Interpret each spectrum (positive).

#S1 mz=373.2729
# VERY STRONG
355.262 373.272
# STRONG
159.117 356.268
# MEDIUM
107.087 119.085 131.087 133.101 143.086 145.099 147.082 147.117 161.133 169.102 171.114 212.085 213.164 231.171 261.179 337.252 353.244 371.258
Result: Ion formula C24H37O3+; adduct and structure open. Likely class: Steroids and steroid derivatives. Eluted at 4.4 min.
Assigned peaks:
119.085 = C9H11+
133.101 = C10H13+
143.086 = C11H11+
147.117 = C11H15+
159.117 = C12H15+
161.133 = C12H17+
169.102 = C13H13+
213.164 = C16H21+ (loss of C8H16O3)
337.252 = C24H33O+ (loss of 2 H2O)
355.262 = C24H35O2+ (loss of H2O)
373.272 = C24H37O3+ precursor

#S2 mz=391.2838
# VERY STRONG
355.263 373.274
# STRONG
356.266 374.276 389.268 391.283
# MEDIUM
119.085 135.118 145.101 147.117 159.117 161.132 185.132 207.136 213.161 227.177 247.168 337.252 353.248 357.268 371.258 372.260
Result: Ion formula C24H39O4+; adduct and structure open. Likely class: Steroids and steroid derivatives. Eluted at 4.8 min.
Assigned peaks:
119.085 = C9H11+
135.118 = C10H15+
145.101 = C11H13+
147.117 = C11H15+
159.117 = C12H15+
161.132 = C12H17+
185.132 = C14H17+
337.252 = C24H33O+ (loss of 3 H2O)
355.263 = C24H35O2+ (loss of 2 H2O)
373.274 = C24H37O3+ (loss of H2O)
391.283 = C24H39O4+ precursor

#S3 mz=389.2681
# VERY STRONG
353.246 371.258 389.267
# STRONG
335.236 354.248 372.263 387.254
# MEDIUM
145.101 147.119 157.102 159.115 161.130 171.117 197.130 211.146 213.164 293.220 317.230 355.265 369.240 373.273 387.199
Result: Ion formula C24H37O4+; adduct and structure open. Likely class: Steroids and steroid derivatives. Eluted at 4.3 min.
Assigned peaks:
145.101 = C11H13+
171.117 = C13H15+
213.164 = C16H21+ (loss of C8H16O4)
335.236 = C24H31O+ (loss of 3 H2O)
353.246 = C24H33O2+ (loss of 2 H2O)
371.258 = C24H35O3+ (loss of H2O)
389.267 = C24H37O4+ precursor
Structure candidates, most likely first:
3beta-Hydroxy-11-oxo-5beta-chol-8-en-24-oic Acid, CC(CCC(=O)O)C1CCC2C3=C(C(=O)CC21C)C1(C)CCC(O)CC1CC3 as [M+H]+: 4%
3,12-Diketocholanic acid, CC(CCC(=O)O)C1CCC2C3CCC4CC(=O)CCC4(C)C3CC(=O)C12C as [M+H]+: 4%
3beta,7alpha,12alpha-Trihydroxychol-5-en-24-oic Acid, CC(CCC(=O)O)C1CCC2C3C(O)C=C4CC(O)CCC4(C)C3CC(O)C12C as [M+H-H2O]+: 3%
something else: 89%

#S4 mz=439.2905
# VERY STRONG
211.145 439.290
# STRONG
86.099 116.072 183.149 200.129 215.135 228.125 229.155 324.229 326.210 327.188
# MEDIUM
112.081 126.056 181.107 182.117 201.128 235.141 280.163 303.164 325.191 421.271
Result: Ion C22H39N4O5+, likely [M+H]+ of C22H38N4O5; structure open. Eluted at 3.3 min.
Assigned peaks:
116.072 = C5H10NO2+
126.056 = C6H8NO2+
181.107 = C7H17O5+
182.117 = C10H16NO2+
183.149 = C10H19N2O+
200.129 = C10H18NO3+
201.128 = C14H17O+
211.145 = C11H19N2O2+
228.125 = C14H16N2O+•
229.155 = C11H21N2O3+
324.229 = C17H30N3O3+ (loss of C5H9NO2)
325.191 = C20H25N2O2+ (loss of C2H14N2O3)
439.290 = C22H39N4O5+ precursor
Structure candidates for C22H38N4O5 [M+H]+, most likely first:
CCC(C)C(N)C(=O)N1CCCC1C(=O)NC(CC(C)C)C(=O)N1CCCC1C(=O)O (in silico): 5%
CC(C)CC(N)C(=O)N1CCCC1C(=O)NC(CC(C)C)C(=O)N1CCCC1C(=O)O (in silico): 4%
CCC(C)C(NC(=O)C1CCCN1C(=O)C(N)CC(C)C)C(=O)N1CCCC1C(=O)O (in silico): 3%
something else: 88%

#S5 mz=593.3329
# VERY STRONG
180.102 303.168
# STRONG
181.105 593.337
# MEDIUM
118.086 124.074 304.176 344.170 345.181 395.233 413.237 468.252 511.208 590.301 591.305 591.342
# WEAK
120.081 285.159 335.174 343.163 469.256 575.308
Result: Ion C33H45N4O6+, likely [M+H]+ of C33H44N4O6; structure open. Likely class: Tetrapyrroles and derivatives. Eluted at 5.5 min.
Assigned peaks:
118.086 = C5H12NO2+
180.102 = C10H14NO2+
304.176 = C14H26NO6+
345.181 = C19H25N2O4+
395.233 = C24H31N2O3+ (loss of C9H14N2O3)
468.252 = C31H34NO3+ (loss of C2H11N3O3)
593.337 = C33H45N4O6+ precursor
Structure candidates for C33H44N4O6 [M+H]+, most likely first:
Urobilinogen, CCC1=C(C)C(Cc2[nH]c(Cc3[nH]c(CC4NC(=O)C(C)=C4CC)c(C)c3CCC(=O)O)c(CCC(=O)O)c2C)NC1=O: 47%
CCC1=C(C)C(Cc2[nH]c(Cc3[nH]c(CC4NC(=O)C(CC)=C4C)c(C)c3CCC(=O)O)c(CCC(=O)O)c2C)NC1=O: 14%
something else: 39%

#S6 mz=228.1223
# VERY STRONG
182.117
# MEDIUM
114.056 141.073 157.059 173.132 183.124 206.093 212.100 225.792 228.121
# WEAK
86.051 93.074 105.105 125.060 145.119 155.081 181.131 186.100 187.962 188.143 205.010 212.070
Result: Ion formula C11H18NO4+; adduct and structure open. Likely class: Carboxylic acids and derivatives. Eluted at 3.3 min.
Assigned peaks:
182.117 = C10H16NO2+ (loss of CH2O2)
228.121 = C11H18NO4+ precursor

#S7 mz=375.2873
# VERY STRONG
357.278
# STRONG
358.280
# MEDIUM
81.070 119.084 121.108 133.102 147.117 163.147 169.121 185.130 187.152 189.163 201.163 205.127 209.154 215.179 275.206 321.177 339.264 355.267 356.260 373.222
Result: Ion formula C24H39O3+; adduct and structure open. Likely class: Steroids and steroid derivatives. Eluted at 7.0 min.
Assigned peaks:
81.070 = C6H9+
133.102 = C10H13+
147.117 = C11H15+
169.121 = C10H17O2+
201.163 = C15H21+ (loss of C9H18O3)
209.154 = C13H21O2+ (loss of C11H18O)
215.179 = C16H23+ (loss of C8H16O3)
357.278 = C24H37O2+ (loss of H2O)

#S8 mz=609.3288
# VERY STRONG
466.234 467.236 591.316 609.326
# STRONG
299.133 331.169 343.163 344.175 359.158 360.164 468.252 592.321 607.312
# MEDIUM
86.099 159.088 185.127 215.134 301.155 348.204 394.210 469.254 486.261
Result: Ion C33H45N4O7+, likely [M+H]+ of C33H44N4O7; structure open. Likely class: Tetrapyrroles and derivatives. Eluted at 3.7 min.
Assigned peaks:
159.088 = C5H11N4O2+
301.155 = C17H21N2O3+
331.169 = C23H23O2+
343.163 = C16H25NO7+•
344.175 = C22H22N3O+
360.164 = C14H24N4O7+•
466.234 = C26H32N3O5+ (loss of C7H13NO2)
486.261 = C26H36N3O6+ (loss of C7H9NO)
591.316 = C33H43N4O6+ (loss of H2O)
609.326 = C33H45N4O7+ precursor

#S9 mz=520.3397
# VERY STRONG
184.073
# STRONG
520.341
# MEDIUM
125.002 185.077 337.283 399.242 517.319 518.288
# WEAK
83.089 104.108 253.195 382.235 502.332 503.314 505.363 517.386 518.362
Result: Lipid: LPC 18:2 (C26H50NO7P, [M+H]+). Eluted at 7.1 min.
Assigned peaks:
184.073 = C5H15NO4P+
520.341 = C26H51NO7P+ precursor

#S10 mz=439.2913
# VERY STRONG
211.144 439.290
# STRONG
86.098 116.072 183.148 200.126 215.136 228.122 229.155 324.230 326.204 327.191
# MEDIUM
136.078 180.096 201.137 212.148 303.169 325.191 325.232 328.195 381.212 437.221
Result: Ion C22H39N4O5+, likely [M+H]+ of C22H38N4O5; structure open. Likely class: Polypeptides. Eluted at 3.3 min.
Assigned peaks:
183.148 = C10H19N2O+
211.144 = C11H19N2O2+
228.122 = C11H18NO4+
229.155 = C11H21N2O3+
325.191 = C20H25N2O2+ (loss of C2H14N2O3)
327.191 = C16H27N2O5+ (loss of C6H12N2)
381.212 = C18H29N4O5+ (loss of C4H10)
439.290 = C22H39N4O5+ precursor
Structure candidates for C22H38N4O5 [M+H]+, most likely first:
CCC(C)C(N)C(=O)N1CCCC1C(=O)NC(CC(C)C)C(=O)N1CCCC1C(=O)O (in silico): 5%
CC(C)CC(N)C(=O)N1CCCC1C(=O)NC(CC(C)C)C(=O)N1CCCC1C(=O)O (in silico): 4%
CCC(C)C(NC(=O)C1CCCN1C(=O)C(N)CC(C)C)C(=O)N1CCCC1C(=O)O (in silico): 3%
something else: 88%

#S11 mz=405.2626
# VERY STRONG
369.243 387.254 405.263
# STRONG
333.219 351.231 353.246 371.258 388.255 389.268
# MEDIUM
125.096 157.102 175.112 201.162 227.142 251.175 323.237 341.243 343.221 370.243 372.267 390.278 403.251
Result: Ion formula C24H37O5+; adduct and structure open. Likely class: Steroids and steroid derivatives. Eluted at 4.9 min.
Assigned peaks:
125.096 = C8H13O+
157.102 = C12H13+
175.112 = C12H15O+
227.142 = C16H19O+ (loss of C8H18O4)
323.237 = C23H31O+ (loss of CH6O4)
351.231 = C24H31O2+ (loss of 3 H2O)
369.243 = C24H33O3+ (loss of 2 H2O)
387.254 = C24H35O4+ (loss of H2O)
405.263 = C24H37O5+ precursor

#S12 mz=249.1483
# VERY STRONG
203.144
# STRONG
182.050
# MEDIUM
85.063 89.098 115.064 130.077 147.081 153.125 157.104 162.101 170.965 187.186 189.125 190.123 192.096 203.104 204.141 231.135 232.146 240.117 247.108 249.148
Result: Ion formula C15H21O3+; adduct and structure open. Eluted at 4.4 min.
Assigned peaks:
147.081 = C10H11O+ (loss of C5H10O2)
203.144 = C14H19O+ (loss of CH2O2)
249.148 = C15H21O3+ precursor

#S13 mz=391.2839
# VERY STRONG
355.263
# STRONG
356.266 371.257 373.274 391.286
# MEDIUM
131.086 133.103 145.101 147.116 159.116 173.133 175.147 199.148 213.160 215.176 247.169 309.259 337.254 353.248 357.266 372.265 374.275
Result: Ion formula C24H39O4+; adduct and structure open. Likely class: Steroids and steroid derivatives. Eluted at 4.6 min.
Assigned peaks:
131.086 = C10H11+
145.101 = C11H13+
147.116 = C11H15+
159.116 = C12H15+
173.133 = C13H17+
175.147 = C13H19+
199.148 = C15H19+ (loss of C9H20O4)
247.169 = C16H23O2+ (loss of C8H16O2)
309.259 = C23H33+ (loss of CH6O4)
337.254 = C24H33O+ (loss of 3 H2O)
355.263 = C24H35O2+ (loss of 2 H2O)
373.274 = C24H37O3+ (loss of H2O)
391.286 = C24H39O4+ precursor

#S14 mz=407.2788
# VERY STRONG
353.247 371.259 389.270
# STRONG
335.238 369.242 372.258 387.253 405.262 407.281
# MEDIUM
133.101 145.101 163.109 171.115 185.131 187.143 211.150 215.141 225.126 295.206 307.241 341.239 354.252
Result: Ion formula C24H39O5+; adduct and structure open. Eluted at 4.2 min.
Assigned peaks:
133.101 = C10H13+
145.101 = C11H13+
295.206 = C21H27O+ (loss of C3H12O4)
307.241 = C23H31+ (loss of CH8O5)
335.238 = C24H31O+ (loss of H8O4)
353.247 = C24H33O2+ (loss of 3 H2O)
371.259 = C24H35O3+ (loss of 2 H2O)
389.270 = C24H37O4+ (loss of H2O)
407.281 = C24H39O5+ precursor

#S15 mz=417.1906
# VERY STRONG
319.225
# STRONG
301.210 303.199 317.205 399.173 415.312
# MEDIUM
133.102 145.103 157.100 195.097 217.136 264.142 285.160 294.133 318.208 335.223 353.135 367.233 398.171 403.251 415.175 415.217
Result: Unassigned. Eluted at 4.0 min.

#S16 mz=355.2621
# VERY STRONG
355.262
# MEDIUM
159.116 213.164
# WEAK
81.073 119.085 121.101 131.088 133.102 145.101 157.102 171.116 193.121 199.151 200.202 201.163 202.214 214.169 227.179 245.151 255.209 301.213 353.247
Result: Ion formula C24H35O2+; adduct and structure open. Eluted at 4.7 min.
Assigned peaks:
119.085 = C9H11+
121.101 = C9H13+
133.102 = C10H13+
145.101 = C11H13+
157.102 = C12H13+ (loss of C12H22O2)
159.116 = C12H15+ (loss of C12H20O2)
171.116 = C13H15+ (loss of C11H20O2)
201.163 = C15H21+ (loss of C9H14O2)
213.164 = C16H21+ (loss of C8H14O2)
227.179 = C17H23+ (loss of C7H12O2)
355.262 = C24H35O2+ precursor

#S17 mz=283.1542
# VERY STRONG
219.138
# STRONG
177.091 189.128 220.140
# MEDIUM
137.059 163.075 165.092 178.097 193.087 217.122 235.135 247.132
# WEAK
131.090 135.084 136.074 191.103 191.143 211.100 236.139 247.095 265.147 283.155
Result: Ion C15H23O5+, likely [M+H]+ of C15H22O5; structure open. Eluted at 3.2 min.
Assigned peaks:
137.059 = C8H9O2+ (loss of C7H14O3)
163.075 = C10H11O2+ (loss of C5H12O3)
165.092 = C10H13O2+ (loss of C5H10O3)
177.091 = C11H13O2+ (loss of C4H10O3)
189.128 = C13H17O+ (loss of C2H6O4)
217.122 = C14H17O2+ (loss of CH6O3)
219.138 = C14H19O2+ (loss of CH2O2 + H2O)
247.132 = C15H19O3+ (loss of 2 H2O)

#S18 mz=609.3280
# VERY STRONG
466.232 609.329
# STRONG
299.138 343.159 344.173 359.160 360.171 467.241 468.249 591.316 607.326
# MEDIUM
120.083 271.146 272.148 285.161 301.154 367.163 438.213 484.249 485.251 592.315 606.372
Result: Ion C33H45N4O7+, likely [M+H]+ of C33H44N4O7; structure open. Likely class: Tetrapyrroles and derivatives. Eluted at 3.7 min.
Assigned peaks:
272.148 = C11H20N4O4+•
285.161 = C17H21N2O2+
299.138 = C17H19N2O3+
301.154 = C17H21N2O3+
344.173 = C19H24N2O4+•
359.160 = C19H23N2O5+
360.171 = C22H22N3O2+
438.213 = C25H30N2O5+•
466.232 = C26H32N3O5+ (loss of C7H13NO2)
468.249 = C26H34N3O5+ (loss of C7H11NO2)
484.249 = C31H34NO4+ (loss of C2H11N3O3)
485.251 = C26H35N3O6+•
591.316 = C33H43N4O6+ (loss of H2O)

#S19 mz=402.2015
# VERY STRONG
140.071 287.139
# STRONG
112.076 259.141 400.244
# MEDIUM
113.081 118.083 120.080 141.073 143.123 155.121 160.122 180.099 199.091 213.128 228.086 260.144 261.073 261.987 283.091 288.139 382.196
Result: Ion C21H28N3O5+, likely [M+H]+ of C21H27N3O5; structure open. Likely class: Polypeptides. Eluted at 3.3 min.
Assigned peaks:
112.076 = C6H10NO+
140.071 = C7H10NO2+
180.099 = C5H14N3O4+
213.128 = C15H17O+ (loss of C6H11N3O4)
228.086 = C10H14NO5+ (loss of C11H14N2)
287.139 = C16H19N2O3+ (loss of C5H9NO2)
Structure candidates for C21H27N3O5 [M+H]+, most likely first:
CC(=O)N1CCCC1C(=O)NC(Cc1ccccc1)C(=O)N1CCCC1C(=O)O (in silico): 23%
something else: 77%

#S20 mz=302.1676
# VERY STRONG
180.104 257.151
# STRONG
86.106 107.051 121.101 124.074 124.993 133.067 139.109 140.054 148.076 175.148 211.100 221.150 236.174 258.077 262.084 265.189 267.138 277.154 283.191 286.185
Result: Not annotated. Eluted at 3.7 min.

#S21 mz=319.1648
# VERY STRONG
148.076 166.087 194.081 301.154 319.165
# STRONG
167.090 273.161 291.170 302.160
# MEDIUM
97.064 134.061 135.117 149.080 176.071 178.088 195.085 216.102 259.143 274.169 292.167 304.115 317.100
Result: Ion C17H23N2O4+, likely [M+H]+ of C17H22N2O4; structure open. Eluted at 3.5 min.
Assigned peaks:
97.064 = C6H9O+
134.061 = C8H8NO+ (loss of C9H15NO3)
135.117 = C10H15+ (loss of C7H8N2O4)
148.076 = C9H10NO+ (loss of C8H13NO3)
166.087 = C9H12NO2+ (loss of C8H11NO2)
176.071 = C10H10NO2+ (loss of C7H13NO2)
194.081 = C10H12NO3+ (loss of C7H11NO)
216.102 = C13H14NO2+ (loss of C4H9NO2)
273.161 = C16H21N2O2+ (loss of CH2O2)
291.170 = C16H23N2O3+ (loss of CO)
301.154 = C17H21N2O3+ (loss of H2O)
319.165 = C17H23N2O4+ precursor

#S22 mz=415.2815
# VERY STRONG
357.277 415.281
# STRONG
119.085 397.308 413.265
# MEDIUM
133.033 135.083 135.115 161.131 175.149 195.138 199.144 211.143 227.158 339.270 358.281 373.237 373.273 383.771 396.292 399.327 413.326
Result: Ion formula C24H40NaO4+; adduct and structure open. Likely class: Steroids and steroid derivatives. Eluted at 6.9 min.
Assigned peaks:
119.085 = C9H11+
175.149 = C13H19+
195.138 = C12H19O2+
357.277 = C22H38NaO2+ (loss of C2H2O2)
415.281 = C24H40NaO4+ precursor
Structure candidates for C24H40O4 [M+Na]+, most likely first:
Deoxycholic acid, CC(CCC(=O)O)C1CCC2C3CCC4CC(O)CCC4(C)C3CC(O)C12C: 10%
ChenoDeoxyCholic acid, CC(CCC(=O)O)C1CCC2C3C(O)CC4CC(O)CCC4(C)C3CCC12C: 7%
Hyodeoxycholic acid, CC(CCC(=O)O)C1CCC2C3CC(O)C4CC(O)CCC4(C)C3CCC12C: 5%
something else: 78%

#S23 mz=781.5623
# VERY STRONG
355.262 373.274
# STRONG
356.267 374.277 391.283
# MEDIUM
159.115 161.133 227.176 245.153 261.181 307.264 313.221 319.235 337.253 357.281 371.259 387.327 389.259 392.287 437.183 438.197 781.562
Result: Best ion formula, uncertain: C48H77O8+. Another ion of the same compound would help confirm this. Eluted at 6.5 min.
Assigned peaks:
161.133 = C12H17+
245.153 = C16H21O2+
307.264 = C20H35O2+
337.253 = C24H33O+
355.262 = C24H35O2+
371.259 = C24H35O3+
373.274 = C24H37O3+
387.327 = C26H43O2+
391.283 = C24H39O4+
781.562 = C48H77O8+ precursor

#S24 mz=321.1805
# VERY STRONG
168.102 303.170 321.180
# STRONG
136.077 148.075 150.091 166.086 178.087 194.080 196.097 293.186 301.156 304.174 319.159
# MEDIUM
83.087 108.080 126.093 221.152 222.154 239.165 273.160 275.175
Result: Ion C17H25N2O4+, likely [M+H]+ of C17H24N2O4; structure open. Eluted at 3.7 min.
Assigned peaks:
108.080 = C7H10N+
136.077 = C8H10NO+ (loss of C9H15NO3)
148.075 = C9H10NO+ (loss of C8H15NO3)
150.091 = C9H12NO+ (loss of C8H13NO3)
166.086 = C9H12NO2+ (loss of C8H13NO2)
168.102 = C9H14NO2+ (loss of C8H11NO2)
178.087 = C10H12NO2+ (loss of C7H13NO2)
196.097 = C10H14NO3+ (loss of C7H11NO)
239.165 = C14H23O3+ (loss of C3H2N2O)
273.160 = C16H21N2O2+ (loss of CH4O2)
275.175 = C16H23N2O2+ (loss of CH2O2)
293.186 = C16H25N2O3+ (loss of CO)
303.170 = C17H23N2O3+ (loss of H2O)
321.180 = C17H25N2O4+ precursor

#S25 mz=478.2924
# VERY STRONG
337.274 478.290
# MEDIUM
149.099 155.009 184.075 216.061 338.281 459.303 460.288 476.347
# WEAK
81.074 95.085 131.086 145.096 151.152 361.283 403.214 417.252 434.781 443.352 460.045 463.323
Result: Ion formula C23H45NO7P+; adduct and structure open. Likely class: Glycerophospholipids. Eluted at 7.1 min.
Assigned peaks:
95.085 = C7H11+
131.086 = C10H11+
337.274 = C21H37O3+ (loss of C2H8NO4P)
338.281 = C17H41NO3P+ (loss of C6H4O4)
478.290 = C23H45NO7P+ precursor

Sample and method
Organism: Mus musculus
Mass spectrometer: maXis
Sample: method: reverse phase C18, ESI positive, maXis Impact HD; treatment: high-fat diet; strain: FVB; time: 5 months; antibiotics: none; health: NASH driven HCC, TGFbRflox/flox; material: feces; extract: ethanol-water (9:1)
Project: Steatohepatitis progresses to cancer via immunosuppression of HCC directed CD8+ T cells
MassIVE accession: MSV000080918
